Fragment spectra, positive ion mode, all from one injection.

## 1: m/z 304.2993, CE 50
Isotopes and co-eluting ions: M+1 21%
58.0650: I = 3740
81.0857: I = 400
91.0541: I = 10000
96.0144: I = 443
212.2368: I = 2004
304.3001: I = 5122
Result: The ion is C21H38N+. Retention 8.4 min.
Annotated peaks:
- 304.3001 = C21H38N+ precursor
- 212.2368 = C14H30N+
- 91.0541 = C7H7+
- 58.0650 = C3H8N+

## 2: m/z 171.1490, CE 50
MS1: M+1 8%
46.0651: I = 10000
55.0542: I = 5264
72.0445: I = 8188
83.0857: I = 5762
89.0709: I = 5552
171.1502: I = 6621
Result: [M+H]+ of C9H18N2O: 3-Cyclohexyl-1,1-dimethylurea, CN(C)C(=O)NC1CCCCC1. Likely class: Organic carbonic acids and derivatives. Retention 8.3 min.
Annotated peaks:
- 171.1502 = C9H19N2O+ precursor
- 89.0709 = C3H9N2O+
- 83.0857 = C6H11+
- 72.0445 = C3H6NO+
- 55.0542 = C4H7+
- 46.0651 = C2H8N+
Candidates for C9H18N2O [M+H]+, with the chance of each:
- 3-Cyclohexyl-1,1-dimethylurea, CN(C)C(=O)NC1CCCCC1 (0.92)
- something else (0.08)

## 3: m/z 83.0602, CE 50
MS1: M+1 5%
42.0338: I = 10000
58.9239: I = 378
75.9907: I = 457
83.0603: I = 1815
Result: The ion is C4H7N2+. Retention 8.4 min.
Annotated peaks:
- 83.0603 = C4H7N2+ precursor
- 42.0338 = C2H4N+

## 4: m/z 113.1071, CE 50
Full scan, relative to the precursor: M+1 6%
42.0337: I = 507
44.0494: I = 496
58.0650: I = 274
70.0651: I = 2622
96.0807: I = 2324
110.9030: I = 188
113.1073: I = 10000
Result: The ion is C6H13N2+. Retention 8.3 min.
Annotated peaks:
- 113.1073 = C6H13N2+ precursor
- 96.0807 = C6H10N+
- 70.0651 = C4H8N+
- 58.0650 = C3H8N+
- 44.0494 = C2H6N+
- 42.0337 = C2H4N+

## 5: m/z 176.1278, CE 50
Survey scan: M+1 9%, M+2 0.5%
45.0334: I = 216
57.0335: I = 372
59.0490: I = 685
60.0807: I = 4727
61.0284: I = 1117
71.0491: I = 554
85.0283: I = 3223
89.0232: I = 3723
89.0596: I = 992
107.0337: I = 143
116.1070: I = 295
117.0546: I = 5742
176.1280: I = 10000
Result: Level 3: related to the [M+H]+ ion of Carnitine, C[N+](C)(C)CC(O)CC(=O)[O-], with +CH2 (+14.0157 Da). Formula C8H17NO3, [M+H]+. The formula is firmer than the structure. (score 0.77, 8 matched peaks). Retention 8.3 min.
Annotated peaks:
- 176.1280 = C8H18NO3+ precursor
- 117.0546 = C5H9O3+
- 116.1070 = C6H14NO+
- 85.0283 = C4H5O2+
- 71.0491 = C4H7O+
- 61.0284 = C2H5O2+
- 60.0807 = C3H10N+
- 57.0335 = C3H5O+

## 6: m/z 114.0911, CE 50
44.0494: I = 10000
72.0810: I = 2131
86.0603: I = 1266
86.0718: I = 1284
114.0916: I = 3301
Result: The ion is C6H12NO+. Retention 8.3 min.
Annotated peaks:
- 114.0916 = C6H12NO+ precursor
- 86.0603 = C4H8NO+
- 72.0810 = C4H10N+
- 44.0494 = C2H6N+

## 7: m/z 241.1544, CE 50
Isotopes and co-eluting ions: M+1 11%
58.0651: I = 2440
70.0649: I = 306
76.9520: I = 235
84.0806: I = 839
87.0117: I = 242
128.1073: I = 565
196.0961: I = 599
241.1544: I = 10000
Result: The ion is C12H21N2O3+. Likely class: Carboxylic acids and derivatives. Retention 8.3 min.
Annotated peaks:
- 241.1544 = C12H21N2O3+ precursor
- 196.0961 = C10H14NO3+
- 128.1073 = C7H14NO+
- 84.0806 = C5H10N+
- 70.0649 = C4H8N+
- 58.0651 = C3H8N+
Candidates, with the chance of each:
- N,N-dimethyl-prolyl-proline, C[N+]1(C)CCCC1C(=O)N1CCCC1C(=O)O as [M]+ (0.30)
- CN(C)CCC=CC(=O)N1CCCC1C(=O)O as [M+H]+ (in silico) (0.03)
- something else (0.67)

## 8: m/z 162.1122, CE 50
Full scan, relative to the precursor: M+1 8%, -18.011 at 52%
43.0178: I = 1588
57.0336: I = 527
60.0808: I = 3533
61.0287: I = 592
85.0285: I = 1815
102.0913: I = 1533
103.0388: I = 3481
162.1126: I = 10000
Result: The ion is C7H16NO3+. Retention 8.3 min.
Annotated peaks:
- 162.1126 = C7H16NO3+ precursor
- 103.0388 = C4H7O3+
- 102.0913 = C5H12NO+
- 85.0285 = C4H5O2+
- 61.0287 = C2H5O2+
- 60.0808 = C3H10N+
- 57.0336 = C3H5O+
- 43.0178 = C2H3O+

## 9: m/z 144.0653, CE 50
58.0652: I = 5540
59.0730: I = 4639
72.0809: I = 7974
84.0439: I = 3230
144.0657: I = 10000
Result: The ion is C6H10NO3+. Retention 8.4 min.
Annotated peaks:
- 144.0657 = C6H10NO3+ precursor
- 84.0439 = C4H6NO+
- 72.0809 = C4H10N+
- 58.0652 = C3H8N+
Candidates, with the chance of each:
- C[N+](C)(C)C(=C=O)C(=O)O as [M]+ (in silico) (0.10)
- C[N+](C)(C)C1C(=O)OC1=O as [M]+ (in silico) (0.04)
- dicarboxymethyl(trimethyl)azanium, C[N+](C)(C)C(C(=O)[O-])C(=O)O as [M+H-H2O]+ (0.03)
- something else (0.83)

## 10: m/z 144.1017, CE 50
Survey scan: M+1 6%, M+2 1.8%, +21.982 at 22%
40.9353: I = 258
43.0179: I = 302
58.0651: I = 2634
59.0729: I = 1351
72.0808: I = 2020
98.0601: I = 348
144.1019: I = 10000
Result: The ion is C7H14NO2+. Retention 8.3 min.
Annotated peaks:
- 144.1019 = C7H14NO2+ precursor
- 98.0601 = C5H8NO+
- 72.0808 = C4H10N+
- 58.0651 = C3H8N+
- 43.0179 = C2H3O+

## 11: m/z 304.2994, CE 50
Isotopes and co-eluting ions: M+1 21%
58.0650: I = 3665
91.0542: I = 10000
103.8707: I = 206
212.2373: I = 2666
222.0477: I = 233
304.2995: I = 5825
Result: The ion is C21H38N+. Retention 8.3 min.
Annotated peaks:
- 304.2995 = C21H38N+ precursor
- 212.2373 = C14H30N+
- 91.0542 = C7H7+
- 58.0650 = C3H8N+

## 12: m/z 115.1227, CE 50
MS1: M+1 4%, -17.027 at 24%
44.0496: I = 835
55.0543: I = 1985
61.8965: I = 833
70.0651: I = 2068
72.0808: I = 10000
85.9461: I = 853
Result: Ion C6H15N2+, likely [M+H]+ of C6H14N2; structure open. Retention 8.3 min.
Annotated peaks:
- 72.0808 = C4H10N+
- 70.0651 = C4H8N+
- 55.0543 = C4H7+
- 44.0496 = C2H6N+
Candidates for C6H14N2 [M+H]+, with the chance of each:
- 2,4,5-trimethylimidazolidine, CC1NC(C)C(C)N1 (0.05)
- 2-methyl-1,3-diazepane, CC1NCCCCN1 (0.04)
- N'-ethenylbutane-1,4-diamine, C=CNCCCCN (0.04)
- 2-(aziridin-1-yl)-2-methylpropan-1-amine, CC(C)(CN)N1CC1 (0.03)
- something else (0.84)

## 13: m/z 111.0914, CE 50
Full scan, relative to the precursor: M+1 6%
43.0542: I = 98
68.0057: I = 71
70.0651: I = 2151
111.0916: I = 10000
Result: The ion is C6H11N2+. Retention 8.4 min.
Annotated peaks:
- 111.0916 = C6H11N2+ precursor
- 70.0651 = C4H8N+
- 43.0542 = C3H7+

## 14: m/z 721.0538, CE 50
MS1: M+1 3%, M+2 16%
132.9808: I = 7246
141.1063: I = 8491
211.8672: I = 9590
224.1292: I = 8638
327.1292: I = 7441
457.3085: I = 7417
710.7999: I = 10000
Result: Not annotated. Retention 8.4 min.

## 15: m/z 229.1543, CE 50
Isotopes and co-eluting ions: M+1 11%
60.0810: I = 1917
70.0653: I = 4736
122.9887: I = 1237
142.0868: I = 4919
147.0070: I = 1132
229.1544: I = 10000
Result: The ion is C11H21N2O3+. Retention 8.3 min.
Annotated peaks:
- 229.1544 = C11H21N2O3+ precursor
- 142.0868 = C7H12NO2+
- 70.0653 = C4H8N+
- 60.0810 = C3H10N+
Candidates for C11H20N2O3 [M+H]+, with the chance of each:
- Tmap, CC(C(=O)N1CCCC1C(=O)[O-])[N+](C)(C)C (0.09)
- CC(C)NC(=O)C1CCCN1C(=O)C(C)O (0.03)
- something else (0.88)

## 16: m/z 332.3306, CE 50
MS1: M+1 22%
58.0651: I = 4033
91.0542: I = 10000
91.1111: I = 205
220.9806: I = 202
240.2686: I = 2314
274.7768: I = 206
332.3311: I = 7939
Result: The ion is C23H42N+. Likely class: Benzene and substituted derivatives. Retention 8.4 min.
Annotated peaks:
- 332.3311 = C23H42N+ precursor
- 240.2686 = C16H34N+
- 91.0542 = C7H7+
- 58.0651 = C3H8N+

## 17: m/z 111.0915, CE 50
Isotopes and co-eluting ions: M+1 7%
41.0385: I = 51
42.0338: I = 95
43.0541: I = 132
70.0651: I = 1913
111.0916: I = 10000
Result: The ion is C6H11N2+. Retention 8.3 min.
Annotated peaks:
- 111.0916 = C6H11N2+ precursor
- 70.0651 = C4H8N+
- 43.0541 = C3H7+
- 42.0338 = C2H4N+

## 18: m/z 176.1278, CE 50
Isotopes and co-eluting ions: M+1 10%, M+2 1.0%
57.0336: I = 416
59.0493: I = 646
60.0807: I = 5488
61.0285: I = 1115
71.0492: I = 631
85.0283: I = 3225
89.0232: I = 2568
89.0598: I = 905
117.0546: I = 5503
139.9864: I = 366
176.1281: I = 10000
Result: The ion is C8H18NO3+. Retention 8.4 min.
Annotated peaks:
- 176.1281 = C8H18NO3+ precursor
- 117.0546 = C5H9O3+
- 89.0598 = C4H9O2+
- 89.0232 = C3H5O3+
- 85.0283 = C4H5O2+
- 71.0492 = C4H7O+
- 61.0285 = C2H5O2+
- 60.0807 = C3H10N+
- 59.0493 = C3H7O+
- 57.0336 = C3H5O+

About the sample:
Sample origin: Homo sapiens (uninfected)
Acquired on: Thermo Orbitrap Exploris 240
This injection: time: 8 h; dose: 41 µM; material: red blood cells; health: uninfected; chromatography: HILIC; Atlantis Premier BEH Z-HILIC (100 x 2.1mm, 1.7um)
Dataset: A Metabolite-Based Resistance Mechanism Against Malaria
